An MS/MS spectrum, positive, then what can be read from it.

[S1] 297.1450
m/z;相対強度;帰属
297.1444;100;precursor
84.0809;58;C5H10N+
126.0551;26;C6H8NO2+ (C8H13NO3 lost)
192.1017;18;C11H14NO2+ (C3H7NO3 lost)
130.0866;11;C6H12NO2+ (C8H9NO3 lost)
166.0614;11;
70.0653;9;C4H8N+
86.0966;9;C5H12N+
279.0746;9;
136.0760;8;C8H10NO+ (C6H11NO4 lost)
67.0543;6;C5H7+
120.0555;6;
126.0914;5;C7H12NO+ (C7H9NO4 lost)
69.0699;5;C5H9+
85.0647;4;C5H9O+
110.0711;4;
255.1334;4;C12H19N2O4+ (C2H2O lost)
210.1132;4;C11H16NO3+ (C3H5NO2 lost)
164.0702;4;C9H10NO2+ (C5H11NO3 lost)
251.1042;4;C12H15N2O4+ (C2H6O lost)
165.0547;4;C9H9O3+ (C5H12N2O2 lost)
95.0854;3;C7H11+
194.1166;3;C11H16NO2+ (C3H5NO3 lost)
151.0752;3;C9H11O2+ (C5H10N2O3 lost)
264.0504;3;
150.0549;3;C8H8NO2+ (C6H13NO3 lost)
152.0705;3;C8H10NO2+ (C6H11NO3 lost)
70.0288;3;C3H4NO+
279.2335;3;
279.1361;3;C14H19N2O4+ (H2O lost)
168.0653;3;
57.0701;3;C4H9+
60.0446;3;C2H6NO+
81.0696;3;C6H9+
72.0807;3;C4H10N+
154.0867;3;C8H12NO2+ (C6H9NO3 lost)
Assignment: Ion C14H21N2O5+, likely [M+H]+ of C14H20N2O5; structure open. Likely class: Carboxylic acids and derivatives. tR 1.2 min.

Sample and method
Source: Mus musculus
Mass spectrometer: Q Exactive
Study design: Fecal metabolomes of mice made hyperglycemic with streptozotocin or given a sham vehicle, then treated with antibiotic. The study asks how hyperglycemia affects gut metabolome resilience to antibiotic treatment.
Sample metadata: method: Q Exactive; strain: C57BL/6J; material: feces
Dataset: Hyperglycemic Gut Antibiotic Resilience
